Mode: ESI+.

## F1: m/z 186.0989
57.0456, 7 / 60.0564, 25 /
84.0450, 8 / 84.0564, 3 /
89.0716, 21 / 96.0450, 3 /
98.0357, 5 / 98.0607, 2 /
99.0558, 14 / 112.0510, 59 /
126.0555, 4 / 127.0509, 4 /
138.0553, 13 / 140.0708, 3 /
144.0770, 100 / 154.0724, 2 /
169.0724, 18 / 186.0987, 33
Likely formula C6H11N5O2 ([M+H]+, ion C6H12N5O2+). Confidence 0.89. Retention 73 s.
Annotated peaks: m/z 57.0456 C2H5N2+ (loss of C4H7N3O2); m/z 84.0450 C4H6NO+ (loss of C2H6N4O); m/z 89.0716 C3H9N2O+ (loss of C3H3N3O); m/z 98.0357 C3H4N3O+ (loss of C3H8N2O); m/z 99.0558 C4H7N2O+ (loss of C2H5N3O); m/z 112.0510 C4H6N3O+ (loss of C2H6N2O); m/z 144.0770 C5H10N3O2+ (loss of CH2N2); m/z 169.0724 C6H9N4O2+ (loss of NH3); m/z 186.0987 C6H12N5O2+ precursor

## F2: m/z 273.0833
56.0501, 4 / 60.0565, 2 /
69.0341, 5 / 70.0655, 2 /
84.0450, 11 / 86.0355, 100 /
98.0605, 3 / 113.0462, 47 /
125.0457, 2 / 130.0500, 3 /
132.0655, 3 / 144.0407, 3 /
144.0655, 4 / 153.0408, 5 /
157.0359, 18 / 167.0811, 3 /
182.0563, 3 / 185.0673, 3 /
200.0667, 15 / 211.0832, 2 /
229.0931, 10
Likely formula C9H12N4O6 ([M+H]+, ion C9H13N4O6+). Confidence 0.99. Retention 73 s.
Annotated peaks: m/z 56.0501 C3H6N+; m/z 69.0341 C4H5O+; m/z 84.0450 C4H6NO+ (loss of C5H7N3O5); m/z 144.0655 C6H10NO3+ (loss of C3H3N3O3); m/z 157.0359 C4H5N4O3+ (loss of C5H8O3); m/z 200.0667 C7H10N3O4+ (loss of C2H3NO2); m/z 229.0931 C8H13N4O4+ (loss of CO2)

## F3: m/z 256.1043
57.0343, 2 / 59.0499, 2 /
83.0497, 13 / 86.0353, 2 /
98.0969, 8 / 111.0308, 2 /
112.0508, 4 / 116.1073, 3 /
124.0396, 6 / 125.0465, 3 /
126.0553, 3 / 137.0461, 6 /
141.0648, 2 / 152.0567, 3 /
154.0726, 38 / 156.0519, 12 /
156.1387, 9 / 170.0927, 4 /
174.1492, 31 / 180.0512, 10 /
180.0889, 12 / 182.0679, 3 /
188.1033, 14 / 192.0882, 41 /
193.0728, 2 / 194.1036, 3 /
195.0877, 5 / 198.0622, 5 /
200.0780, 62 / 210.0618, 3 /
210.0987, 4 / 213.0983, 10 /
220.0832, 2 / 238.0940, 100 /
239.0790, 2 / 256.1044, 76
Likely formula C9H13N5O4 ([M+H]+, ion C9H14N5O4+). Confidence 0.77. Retention 74 s.
Annotated peaks: m/z 83.0497 C5H7O+ (loss of C4H7N5O3); m/z 98.0969 C6H12N+ (loss of C3H2N4O4); m/z 112.0508 C4H6N3O+ (loss of C5H8N2O3); m/z 124.0396 C6H6NO2+ (loss of C3H8N4O2); m/z 137.0461 C5H5N4O+ (loss of C4H9NO3); m/z 154.0726 C5H8N5O+ (loss of C4H6O3); m/z 180.0889 C7H10N5O+ (loss of C2H4O3); m/z 188.1033 C7H14N3O3+ (loss of C2N2O); m/z 192.0882 C8H10N5O+ (loss of CH2O2 + H2O); m/z 195.0877 C8H11N4O2+ (loss of CH3NO2); m/z 198.0622 C6H8N5O3+ (loss of C3H6O); m/z 200.0780 C6H10N5O3+ (loss of C3H4O); m/z 213.0983 C8H13N4O3+ (loss of HNCO); m/z 238.0940 C9H12N5O3+ (loss of H2O); m/z 256.1044 C9H14N5O4+ precursor

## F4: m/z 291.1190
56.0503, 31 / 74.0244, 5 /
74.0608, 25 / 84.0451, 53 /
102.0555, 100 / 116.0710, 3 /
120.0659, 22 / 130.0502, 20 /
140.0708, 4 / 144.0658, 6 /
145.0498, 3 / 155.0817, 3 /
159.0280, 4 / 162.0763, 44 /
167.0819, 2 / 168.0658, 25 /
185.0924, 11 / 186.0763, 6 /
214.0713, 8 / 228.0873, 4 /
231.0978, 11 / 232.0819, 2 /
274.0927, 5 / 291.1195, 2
Likely formula C11H18N2O7 ([M+H]+, ion C11H19N2O7+). Confidence 1.00. Retention 74 s.
Annotated peaks: m/z 56.0503 C3H6N+; m/z 74.0244 C2H4NO2+; m/z 74.0608 C3H8NO+; m/z 84.0451 C4H6NO+; m/z 102.0555 C4H8NO2+ (loss of C7H11NO5); m/z 120.0659 C4H10NO3+ (loss of C7H9NO4); m/z 130.0502 C5H8NO3+ (loss of C6H11NO4); m/z 144.0658 C6H10NO3+ (loss of C5H9NO4); m/z 162.0763 C6H12NO4+ (loss of C5H7NO3); m/z 168.0658 C8H10NO3+ (loss of C3H9NO4); m/z 185.0924 C8H13N2O3+ (loss of C3H6O4); m/z 186.0763 C8H12NO4+ (loss of C3H7NO3); m/z 214.0713 C9H12NO5+ (loss of C2H7NO2); m/z 231.0978 C9H15N2O5+ (loss of C2H4O2); m/z 274.0927 C11H16NO7+ (loss of NH3); m/z 291.1195 C11H19N2O7+ precursor
Structure candidates for C11H18N2O7 [M+H]+, most likely first: CC(=O)OCCC(NC(=O)CCC(N)C(=O)O)C(=O)O (in silico) (0.12); something else (0.88)

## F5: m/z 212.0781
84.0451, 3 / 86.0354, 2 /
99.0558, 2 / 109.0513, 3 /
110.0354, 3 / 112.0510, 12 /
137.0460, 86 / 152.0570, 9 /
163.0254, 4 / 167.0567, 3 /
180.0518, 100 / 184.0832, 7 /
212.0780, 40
Likely formula C7H9N5O3 ([M+H]+, ion C7H10N5O3+). Confidence 0.99. Retention 74 s.
Annotated peaks: m/z 112.0510 C4H6N3O+ (loss of C3H4N2O2); m/z 137.0460 C5H5N4O+ (loss of C2H5NO2); m/z 152.0570 C5H6N5O+ (loss of C2H4O2); m/z 180.0518 C6H6N5O2+ (loss of CH4O); m/z 184.0832 C6H10N5O2+ (loss of CO); m/z 212.0780 C7H10N5O3+ precursor

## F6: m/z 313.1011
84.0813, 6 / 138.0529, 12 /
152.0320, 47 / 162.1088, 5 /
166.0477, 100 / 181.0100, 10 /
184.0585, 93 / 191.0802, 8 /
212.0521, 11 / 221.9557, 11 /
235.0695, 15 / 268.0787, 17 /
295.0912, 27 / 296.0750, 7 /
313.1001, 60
Likely formula C11H18N2O7 ([M+Na]+, ion C11H18N2NaO7+). Likely class: Carboxylic acids and derivatives. Confidence 0.98. Retention 75 s.
Annotated peaks: m/z 84.0813 C5H10N+; m/z 138.0529 C5H9NNaO2+ (loss of C6H9NO5); m/z 152.0320 C5H7NNaO3+ (loss of C6H11NO4); m/z 166.0477 C6H9NNaO3+ (loss of C5H9NO4); m/z 181.0100 C3H5N2O7+ (loss of C8H13Na); m/z 184.0585 C6H11NNaO4+ (loss of C5H7NO3); m/z 191.0802 C8H12N2NaO2+ (loss of C3H6O5); m/z 235.0695 C9H12N2NaO4+ (loss of C2H6O3); m/z 295.0912 C11H16N2NaO6+ (loss of H2O); m/z 296.0750 C11H15NNaO7+ (loss of NH3); m/z 313.1001 C11H18N2NaO7+ precursor

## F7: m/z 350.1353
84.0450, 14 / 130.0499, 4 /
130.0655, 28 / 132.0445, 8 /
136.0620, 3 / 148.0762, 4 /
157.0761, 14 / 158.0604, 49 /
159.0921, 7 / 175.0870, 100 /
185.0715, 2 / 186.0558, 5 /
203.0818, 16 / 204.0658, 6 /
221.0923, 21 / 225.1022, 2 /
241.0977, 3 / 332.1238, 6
Likely formula C16H19N3O6 ([M+H]+, ion C16H20N3O6+). Confidence 0.98. Retention 75 s.
Annotated peaks: m/z 84.0450 C4H6NO+; m/z 130.0499 C5H8NO3+; m/z 130.0655 C9H8N+; m/z 132.0445 C8H6NO+; m/z 148.0762 C9H10NO+; m/z 157.0761 C10H9N2+ (loss of C6H11NO6); m/z 158.0604 C10H8NO+ (loss of C6H12N2O5); m/z 159.0921 C10H11N2+ (loss of C6H9NO6); m/z 175.0870 C10H11N2O+ (loss of C6H9NO5); m/z 186.0558 C11H8NO2+ (loss of C5H12N2O4); m/z 203.0818 C11H11N2O2+ (loss of C5H9NO4); m/z 204.0658 C11H10NO3+ (loss of C5H10N2O3); m/z 221.0923 C11H13N2O3+ (loss of C5H7NO3)
Structure candidates for C16H19N3O6 [M+H]+, most likely first: NC(CCC(=O)NC(CC1C(=O)Nc2ccccc21)C(=O)O)C(=O)O (in silico) (0.14); something else (0.86)

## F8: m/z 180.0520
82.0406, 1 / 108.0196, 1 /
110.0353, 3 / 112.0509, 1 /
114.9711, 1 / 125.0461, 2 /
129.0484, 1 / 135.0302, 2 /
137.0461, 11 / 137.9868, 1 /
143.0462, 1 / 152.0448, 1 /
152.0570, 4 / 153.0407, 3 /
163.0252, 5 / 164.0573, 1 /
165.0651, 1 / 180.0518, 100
The ion is C6H6N5O2+. Confidence 1.00. Retention 76 s.
Annotated peaks: m/z 82.0406 C3H4N3+ (loss of C3H2N2O2); m/z 108.0196 C4H2N3O+ (loss of C2H4N2O); m/z 110.0353 C4H4N3O+ (loss of C2H2N2O); m/z 112.0509 C4H6N3O+ (loss of C2N2O); m/z 125.0461 C4H5N4O+ (loss of C2HNO); m/z 135.0302 C5H3N4O+ (loss of CH3NO); m/z 137.0461 C5H5N4O+ (loss of HNCO); m/z 152.0570 C5H6N5O+ (loss of CO); m/z 153.0407 C5H5N4O2+ (loss of HCN); m/z 180.0518 C6H6N5O2+ precursor

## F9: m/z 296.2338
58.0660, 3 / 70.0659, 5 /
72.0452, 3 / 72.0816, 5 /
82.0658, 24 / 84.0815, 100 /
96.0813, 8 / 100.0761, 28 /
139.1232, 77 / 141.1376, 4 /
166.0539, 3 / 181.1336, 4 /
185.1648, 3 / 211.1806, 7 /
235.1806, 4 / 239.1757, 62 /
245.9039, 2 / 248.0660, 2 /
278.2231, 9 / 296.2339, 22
Formula only (level 4): C16H29N3O2, [M+H]+. Retention 76 s.
Annotated peaks: m/z 70.0659 C4H8N+; m/z 72.0816 C4H10N+; m/z 82.0658 C5H8N+; m/z 84.0815 C5H10N+; m/z 96.0813 C6H10N+; m/z 100.0761 C5H10NO+ (loss of C11H20N2O); m/z 139.1232 C8H15N2+ (loss of C8H15NO2); m/z 181.1336 C10H17N2O+ (loss of C6H13NO); m/z 211.1806 C12H23N2O+ (loss of C4H7NO); m/z 235.1806 C14H23N2O+ (loss of C2H7NO); m/z 239.1757 C13H23N2O2+ (loss of C3H7N); m/z 278.2231 C16H28N3O+ (loss of H2O); m/z 296.2339 C16H30N3O2+ precursor

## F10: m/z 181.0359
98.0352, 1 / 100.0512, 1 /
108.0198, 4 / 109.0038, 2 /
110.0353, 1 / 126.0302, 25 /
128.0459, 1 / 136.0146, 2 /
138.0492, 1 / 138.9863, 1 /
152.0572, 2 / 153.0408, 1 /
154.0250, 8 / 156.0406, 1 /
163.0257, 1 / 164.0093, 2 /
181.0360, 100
Likely formula C6H4N4O3 ([M+H]+, ion C6H5N4O3+). Confidence 0.98. Retention 76 s.
Annotated peaks: m/z 98.0352 C3H4N3O+ (loss of C3HNO2); m/z 108.0198 C4H2N3O+ (loss of C2H3NO2); m/z 109.0038 C4HN2O2+ (loss of C2H4N2O); m/z 126.0302 C4H4N3O2+ (loss of C2HNO); m/z 154.0250 C5H4N3O3+ (loss of HCN); m/z 181.0360 C6H5N4O3+ precursor
Structure candidates for C6H4N4O3 [M+H]+, most likely first: 6,7-dihydroxy-3H-pteridin-4-one, O=c1[nH]cnc2nc(O)c(O)nc12 (0.11); Violapterin, Oc1cnc2c(O)nc(O)nc2n1 (0.07); 2-amino-3H-pyrrolo[3,4-d]pyrimidine-4,5,7-trione, Nc1nc2c(c(=O)[nH]1)C(=O)NC2=O (0.06); O=c1cnc2[nH]c(=O)[nH]c(=O)c2[nH]1 (0.05); 4-amino-1H-pyrrolo[3,4-d]pyrimidine-2,5,7-trione, Nc1nc(=O)[nH]c2c1C(=O)NC2=O (0.03); something else (0.68)

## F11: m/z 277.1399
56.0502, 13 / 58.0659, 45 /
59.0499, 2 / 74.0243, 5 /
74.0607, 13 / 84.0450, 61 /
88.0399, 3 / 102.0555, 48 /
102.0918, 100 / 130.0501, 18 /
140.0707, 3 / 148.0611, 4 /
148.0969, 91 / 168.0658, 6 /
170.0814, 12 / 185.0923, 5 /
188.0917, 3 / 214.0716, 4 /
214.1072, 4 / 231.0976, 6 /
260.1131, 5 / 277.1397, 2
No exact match. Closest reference: gamma-Glutamylleucine, CC(C)CC(NC(=O)CCC(N)C(=O)O)C(=O)O ([M+H]+ 261.1445), shifted by +15.9949 (+O). So [M+H]+ of C11H20N2O6. The scaffold is a hypothesis. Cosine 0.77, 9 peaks. Retention 77 s.
Annotated peaks: m/z 56.0502 C3H6N+; m/z 84.0450 C4H6NO+ (loss of C7H15NO5); m/z 102.0555 C4H8NO2+ (loss of C7H13NO4); m/z 102.0918 C5H12NO+ (loss of C6H9NO5); m/z 130.0501 C5H8NO3+ (loss of C6H13NO3); m/z 148.0969 C6H14NO3+ (loss of C5H7NO3); m/z 214.1072 C10H16NO4+ (loss of CH5NO2); m/z 260.1131 C11H18NO6+ (loss of NH3); m/z 277.1397 C11H21N2O6+ precursor

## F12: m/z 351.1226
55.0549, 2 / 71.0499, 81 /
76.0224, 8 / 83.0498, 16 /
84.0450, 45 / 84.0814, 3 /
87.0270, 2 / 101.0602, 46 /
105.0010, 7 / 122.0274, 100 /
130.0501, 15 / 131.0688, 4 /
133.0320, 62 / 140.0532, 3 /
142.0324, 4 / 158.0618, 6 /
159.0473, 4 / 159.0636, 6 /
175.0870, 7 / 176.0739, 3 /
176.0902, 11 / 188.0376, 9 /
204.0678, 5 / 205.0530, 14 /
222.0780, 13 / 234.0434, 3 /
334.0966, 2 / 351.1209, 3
Likely formula C13H22N2O7S ([M+H]+, ion C13H23N2O7S+). Confidence 0.95. Retention 78 s.
Annotated peaks: m/z 71.0499 C4H7O+; m/z 76.0224 C2H6NS+; m/z 83.0498 C5H7O+; m/z 84.0450 C4H6NO+; m/z 101.0602 C5H9O2+; m/z 105.0010 C3H5O2S+; m/z 122.0274 C3H8NO2S+; m/z 130.0501 C5H8NO3+; m/z 133.0320 C5H9O2S+; m/z 142.0324 C6H8NOS+; m/z 175.0870 C10H11N2O+ (loss of C3H12O6S); m/z 205.0530 C8H13O4S+ (loss of C5H10N2O3); m/z 351.1209 C13H23N2O7S+ precursor

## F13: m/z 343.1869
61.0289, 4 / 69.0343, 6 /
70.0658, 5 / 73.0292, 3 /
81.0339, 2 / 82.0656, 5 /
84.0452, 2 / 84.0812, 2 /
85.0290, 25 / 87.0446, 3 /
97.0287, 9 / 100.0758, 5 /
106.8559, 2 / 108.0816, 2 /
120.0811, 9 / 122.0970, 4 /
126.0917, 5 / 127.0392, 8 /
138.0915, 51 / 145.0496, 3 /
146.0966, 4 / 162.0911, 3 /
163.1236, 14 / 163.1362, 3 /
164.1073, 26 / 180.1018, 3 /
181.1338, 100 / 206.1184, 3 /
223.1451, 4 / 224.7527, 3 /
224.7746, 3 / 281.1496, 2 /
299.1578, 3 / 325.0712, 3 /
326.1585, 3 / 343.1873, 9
Likely formula C16H26N2O6 ([M+H]+, ion C16H27N2O6+). Confidence 0.84. Retention 78 s.
Annotated peaks: m/z 69.0343 C4H5O+; m/z 70.0658 C4H8N+; m/z 82.0656 C5H8N+; m/z 85.0290 C4H5O2+; m/z 97.0287 C5H5O2+; m/z 100.0758 C5H10NO+; m/z 120.0811 C8H10N+; m/z 126.0917 C7H12NO+; m/z 127.0392 C6H7O3+; m/z 138.0915 C8H12NO+; m/z 146.0966 C10H12N+ (loss of C6H15NO6); m/z 163.1236 C10H15N2+ (loss of C6H12O6); m/z 164.1073 C10H14NO+ (loss of C6H13NO5); m/z 181.1338 C10H17N2O+ (loss of C6H10O5); m/z 223.1451 C12H19N2O2+ (loss of C4H8O4); m/z 343.1873 C16H27N2O6+ precursor

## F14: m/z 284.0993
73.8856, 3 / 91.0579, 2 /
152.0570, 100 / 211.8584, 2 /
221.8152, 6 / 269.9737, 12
Likely formula C10H13N5O5 ([M+H]+, ion C10H14N5O5+). Confidence 0.96. Retention 80 s.
Annotated peaks: m/z 152.0570 C5H6N5O+ (loss of C5H8O4)
Structure candidates for C10H13N5O5 [M+H]+, most likely first: Guanosine, Nc1nc2c(ncn2C2OC(CO)C(O)C2O)c(=O)[nH]1 (0.29); Crotonoside, Nc1nc(O)nc2c1ncn2C1OC(CO)C(O)C1O (0.04); something else (0.67)

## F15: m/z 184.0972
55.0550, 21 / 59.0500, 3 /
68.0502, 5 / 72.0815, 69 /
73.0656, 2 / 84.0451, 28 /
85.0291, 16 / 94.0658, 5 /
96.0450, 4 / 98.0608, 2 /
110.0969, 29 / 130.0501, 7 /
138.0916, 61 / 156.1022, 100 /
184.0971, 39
The ion is C9H14NO3+. Likely class: Carboxylic acids and derivatives. May be an in-source fragment. Confidence 1.00. Retention 82 s.
Annotated peaks: m/z 55.0550 C4H7+ (loss of C5H7NO3); m/z 68.0502 C4H6N+ (loss of C5H8O3); m/z 72.0815 C4H10N+ (loss of C5H4O3); m/z 84.0451 C4H6NO+ (loss of C5H8O2); m/z 85.0291 C4H5O2+ (loss of C5H9NO); m/z 94.0658 C6H8N+ (loss of C3H6O3); m/z 96.0450 C5H6NO+ (loss of C4H8O2); m/z 110.0969 C7H12N+ (loss of C2H2O3); m/z 130.0501 C5H8NO3+ (loss of C4H6); m/z 138.0916 C8H12NO+ (loss of CH2O2); m/z 156.1022 C8H14NO2+ (loss of CO); m/z 184.0971 C9H14NO3+ precursor

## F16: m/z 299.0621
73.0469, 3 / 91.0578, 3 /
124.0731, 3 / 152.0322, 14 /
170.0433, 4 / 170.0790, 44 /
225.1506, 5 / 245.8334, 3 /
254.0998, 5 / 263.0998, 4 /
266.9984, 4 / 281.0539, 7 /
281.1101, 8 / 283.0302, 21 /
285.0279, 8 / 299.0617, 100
No confident match or formula. Retention 82 s.

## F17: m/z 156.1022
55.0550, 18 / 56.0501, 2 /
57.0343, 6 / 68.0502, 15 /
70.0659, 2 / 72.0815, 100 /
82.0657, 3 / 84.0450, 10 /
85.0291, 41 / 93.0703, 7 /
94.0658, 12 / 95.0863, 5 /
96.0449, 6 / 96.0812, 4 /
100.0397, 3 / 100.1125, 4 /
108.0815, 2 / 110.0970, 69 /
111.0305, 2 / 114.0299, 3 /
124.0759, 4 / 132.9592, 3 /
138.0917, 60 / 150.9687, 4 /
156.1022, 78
The ion is C8H14NO2+. Confidence 0.99. Retention 82 s.
Annotated peaks: m/z 55.0550 C4H7+ (loss of C4H7NO2); m/z 57.0343 C3H5O+ (loss of C5H9NO); m/z 68.0502 C4H6N+ (loss of C4H8O2); m/z 72.0815 C4H10N+ (loss of C4H4O2); m/z 84.0450 C4H6NO+ (loss of C4H8O); m/z 85.0291 C4H5O2+ (loss of C4H9N); m/z 93.0703 C7H9+ (loss of CH5NO2); m/z 94.0658 C6H8N+ (loss of C2H6O2); m/z 95.0863 C7H11+ (loss of CH3NO2); m/z 96.0449 C5H6NO+ (loss of C3H8O); m/z 100.1125 C6H14N+ (loss of C2O2); m/z 110.0970 C7H12N+ (loss of CH2O2); m/z 124.0759 C7H10NO+ (loss of CH4O); m/z 138.0917 C8H12NO+ (loss of H2O); m/z 156.1022 C8H14NO2+ precursor

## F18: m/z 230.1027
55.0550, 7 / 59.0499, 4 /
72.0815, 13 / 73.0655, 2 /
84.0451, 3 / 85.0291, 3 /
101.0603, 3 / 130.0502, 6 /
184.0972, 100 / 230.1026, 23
The ion is C10H16NO5+. Confidence 1.00. Retention 83 s.
Annotated peaks: m/z 55.0550 C4H7+ (loss of C6H9NO5); m/z 72.0815 C4H10N+ (loss of C6H6O5); m/z 130.0502 C5H8NO3+ (loss of C5H8O2); m/z 184.0972 C9H14NO3+ (loss of CH2O2); m/z 230.1026 C10H16NO5+ precursor

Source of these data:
Organism or sample type: Synechococcus elongatus
MS platform: Q Exactive HF
Preparation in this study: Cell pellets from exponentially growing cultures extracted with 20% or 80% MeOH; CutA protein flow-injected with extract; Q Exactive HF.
Sample metadata: extract: 80% methanol; treatment: CutA protein flow injection; genotype: cutA knockout
Study: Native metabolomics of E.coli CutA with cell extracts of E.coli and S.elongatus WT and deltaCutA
